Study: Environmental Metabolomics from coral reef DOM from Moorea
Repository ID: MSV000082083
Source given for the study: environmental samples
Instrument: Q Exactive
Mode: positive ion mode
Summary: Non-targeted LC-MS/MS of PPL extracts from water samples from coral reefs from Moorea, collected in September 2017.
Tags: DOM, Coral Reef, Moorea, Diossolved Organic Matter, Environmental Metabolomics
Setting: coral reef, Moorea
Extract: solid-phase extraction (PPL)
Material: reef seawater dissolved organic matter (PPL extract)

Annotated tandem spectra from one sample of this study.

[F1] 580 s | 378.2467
93.070 100 "C7H9+"
105.070 92 "C8H9+"
131.086 91 "C10H11+"
79.054 83 "C6H7+"
119.086 79 "C9H11+"
81.070 79 "C6H9+"
145.101 78 "C11H13+"
91.054 77 "C7H7+"
95.086 75 "C7H11+"
159.117 75 "C12H15+"
Call: Best ion formula, uncertain: C22H36NO2S+.

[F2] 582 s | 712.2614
265.107 100 "C14H17O5+"
149.024 100 "C8H5O3+"
207.066 97 "C11H11O4+"
189.055 5 "C11H9O3+"
161.060 4
471.166 2
Call: Likely formula C36H38O14 ([M+NH4]+, ion C36H42NO14+). Class: Carboxylic acids and derivatives.

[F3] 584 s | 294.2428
90.055 100 "C3H8NO2+"
222.222 41 "C15H28N+ loss of C3H4O2"
81.070 40 "C6H9+"
294.243 33 "precursor"
95.086 32 "C7H11+ loss of C11H21NO2"
124.112 29 "C8H14N+ loss of C10H18O2"
126.128 29 "C8H16N+ loss of C10H16O2"
109.101 22 "C8H13+ loss of C10H19NO2"
79.054 16 "C6H7+"
107.086 13 "C8H11+ loss of C10H21NO2"
Call: The ion is C18H32NO2+.

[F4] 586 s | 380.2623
93.070 100 "C7H9+"
81.070 87 "C6H9+"
119.086 78 "C9H11+"
105.070 74 "C8H9+"
133.101 69 "C10H13+"
95.086 69 "C7H11+"
107.086 60 "C8H11+"
109.101 60 "C8H13+"
91.054 60 "C7H7+"
79.055 58 "C6H7+"
Call: Best ion formula, uncertain: C22H38NO2S+.

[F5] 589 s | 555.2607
555.258 100 "precursor"
311.139 33 "C18H19N2O3+"
269.129 26 "C16H17N2O2+"
241.134 26 "C15H17N2O+"
527.268 6 "C31H35N4O4+ loss of CO"
432.193 6 "C25H26N3O4+ loss of C7H9NO"
537.251 5 "C32H33N4O4+ loss of H2O"
227.119 5 "C14H15N2O+"
287.140 4 "C16H19N2O3+"
174.091 3 "C11H12NO+"
Call: The ion is C32H35N4O5+. Class: Tetrapyrroles and derivatives.

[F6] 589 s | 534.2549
155.070 100 "C8H11O3+"
93.070 28 "C7H9+"
107.086 26 "C8H11+"
104.107 22
135.081 22 "C9H11O+"
95.049 21 "C6H7O+"
109.101 20 "C8H13+"
95.086 20 "C7H11+"
133.101 19 "C10H13+"
145.101 18 "C11H13+"
Call: The ion is C24H40NO12+.

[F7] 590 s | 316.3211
106.086 100
88.076 50
85.101 8 "C6H13+"
298.301 4
Call: The ion is C19H42NO2+.

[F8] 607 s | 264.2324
81.070 100 "C6H9+ loss of C11H21NO"
222.222 92 "C15H28N+ loss of C2H2O"
95.086 78 "C7H11+ loss of C10H19NO"
124.112 76 "C8H14N+ loss of C9H16O"
109.101 73 "C8H13+ loss of C9H17NO"
126.128 62 "C8H16N+ loss of C9H14O"
79.055 51 "C6H7+ loss of C11H23NO"
264.233 51 "precursor"
107.086 50 "C8H11+ loss of C9H19NO"
93.070 35 "C7H9+ loss of C10H21NO"
Call: The ion is C17H30NO+.

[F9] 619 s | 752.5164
89.060 100 "C4H9O2+"
270.316 89 "C18H40N+"
133.086 74 "C6H13O3+"
277.216 40 "C18H29O2+"
233.191 32 "C16H25O+"
87.044 28 "C4H7O2+"
177.113 24 "C8H17O4+"
147.081 20 "C10H11O+"
121.065 18 "C8H9O+"
165.091 15 "C10H13O2+"
Call: The ion is C38H74NO13+.

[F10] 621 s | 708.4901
89.060 100 "C4H9O2+"
133.086 74 "C6H13O3+"
270.316 50 "C18H40N+"
277.216 42 "C18H29O2+"
233.190 29 "C16H25O+"
87.044 29 "C4H7O2+"
177.113 23 "C8H17O4+"
121.065 20 "C8H9O+"
354.316 17 "C25H40N+"
165.091 14 "C10H13O2+"
Call: The ion is C36H70NO12+.

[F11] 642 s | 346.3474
346.347 100 "precursor"
91.054 67 "C7H7+"
254.284 12 "C17H36N+ loss of C7H8"
Call: The ion is C24H44N+. Class: Benzene and substituted derivatives.
Ranked candidates: benzyl-dimethyl-pentadecylazanium, CCCCCCCCCCCCCCC[N+](C)(C)Cc1ccccc1 as [M]+, p=0.30 | N-benzylheptadecan-1-amine, CCCCCCCCCCCCCCCCCNCc1ccccc1 as [M+H]+, p=0.10 | N-benzyl-N-methylhexadecan-1-amine, CCCCCCCCCCCCCCCCN(C)Cc1ccccc1 as [M+H]+, p=0.03 | not listed, p=0.57

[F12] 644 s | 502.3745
89.060 100
133.086 72
121.065 66 "C8H9O+"
165.091 40 "C10H13O2+"
359.207 39 "C18H31O7+ loss of C9H21N"
291.232 36
149.096 22 "C10H13O+"
485.348 22 "C27H49O7+ loss of NH3"
85.101 19 "C6H13+"
177.113 18
Call: The ion is C27H52NO7+. Class: Benzene and substituted derivatives.

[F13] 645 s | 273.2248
273.225 100 "precursor"
83.086 13 "C6H11+ loss of C10H22OS"
97.101 13 "C7H13+ loss of C9H20OS"
77.006 9 "C2H5OS+ loss of C14H28"
111.117 5 "C8H15+ loss of C8H18OS"
85.101 5 "C6H13+ loss of C10H20OS"
95.086 4 "C7H11+ loss of C9H22OS"
81.070 4 "C6H9+ loss of C10H24OS"
91.021 4 "C3H7OS+ loss of C13H26"
87.026 4 "C4H7S+ loss of C12H26O"
Call: Likely formula C16H32OS ([M+H]+, ion C16H33OS+).

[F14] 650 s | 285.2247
285.224 100 "precursor"
95.086 15 "C7H11+ loss of C10H22OS"
109.101 12 "C8H13+ loss of C9H20OS"
81.070 11 "C6H9+"
83.086 9 "C6H11+"
97.101 8 "C7H13+ loss of C10H20OS"
123.117 7 "C9H15+ loss of C8H18OS"
77.006 5 "C2H5OS+"
111.117 4 "C8H15+ loss of C9H18OS"
137.133 3 "C10H17+ loss of C7H16OS"
Call: Likely formula C17H32OS ([M+H]+, ion C17H33OS+).

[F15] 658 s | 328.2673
287.241 100 "C17H35OS+ loss of C2H3N"
95.086 71 "C7H11+"
328.263 69
81.070 60 "C6H9+"
245.227 59 "C18H29+ loss of CH9NOS"
263.237 58 "C18H31O+ loss of CH7NS"
109.101 47 "C8H13+"
280.264 44 "C18H34NO+ loss of CH4S"
97.101 37 "C7H13+"
83.086 36 "C6H11+"
Call: The ion is C19H38NOS+. Another ion of the same compound would help confirm this.

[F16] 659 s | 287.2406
287.240 100 "precursor"
83.086 13 "C6H11+"
97.101 12 "C7H13+ loss of C10H22OS"
77.006 8 "C2H5OS+"
111.117 6 "C8H15+ loss of C9H20OS"
85.101 5 "C6H13+"
81.070 4 "C6H9+"
95.086 4 "C7H11+ loss of C10H24OS"
87.027 4 "C4H7S+"
91.021 4 "C3H7OS+ loss of C14H28"
Call: Likely formula C17H34OS ([M+H]+, ion C17H35OS+).

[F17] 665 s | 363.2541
363.253 100 "precursor"
133.101 29 "C10H13+"
82.065 27
331.229 27
107.086 21 "C8H11+"
119.086 18 "C9H11+"
161.097 18 "C11H13O+"
149.096 17 "C10H13O+"
100.076 17
179.107 17 "C11H15O2+ loss of C11H20O2"
Call: The ion is C22H35O4+.

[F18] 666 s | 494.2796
271.154 100 "C14H23O5+"
121.065 40 "C8H9O+"
89.060 30 "C4H9O2+"
165.091 28 "C10H13O2+"
397.296 24 "C23H41O5+ loss of H3NO3S"
133.086 18 "C6H13O3+"
85.101 12 "C6H13+"
93.070 8 "C7H9+"
209.117 7 "C12H17O3+"
177.113 4
Call: Likely formula C23H40O8S ([M+NH4]+, ion C23H44NO8S+).
Ranked candidates for C23H40O8S [M+NH4]+: CCCCCCCCCc1ccc(OCCOCCOCCOCCOS(=O)(=O)O)cc1, p=0.30 | CCCCCCC(C)(C)c1ccc(OCCOCCOCCOCCOS(=O)(=O)O)cc1 (in silico), p=0.08 | not listed, p=0.62

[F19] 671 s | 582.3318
485.348 100 "C27H49O7+ loss of H3NO3S"
89.060 89 "C4H9O2+"
359.207 82 "C18H31O7+"
133.086 73 "C6H13O3+"
121.065 52 "C8H9O+"
165.091 45 "C10H13O2+"
291.232 44 "C19H31O2+"
247.206 26 "C17H27O+"
85.101 21 "C6H13+"
177.113 20 "C8H17O4+"
Call: Likely formula C27H48O10S ([M+NH4]+, ion C27H52NO10S+). Class: Benzene and substituted derivatives.
Ranked candidates for C27H48O10S [M+NH4]+: CCCCCCCCCc1ccc(OCCOCCOCCOCCOCCOCCOS(=O)(=O)O)cc1, p=0.12 | CCCCCCC(C)(C)c1ccc(OCCOCCOCCOCCOCCOCCOS(=O)(=O)O)cc1 (in silico), p=0.04 | not listed, p=0.84

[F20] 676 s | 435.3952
154.123 100 "C9H16NO+"
171.149 74 "C9H19N2O+"
109.101 9 "C8H13+"
418.369 4
137.096 3
119.086 2
95.086 2
Call: The ion is C27H51N2O2+.
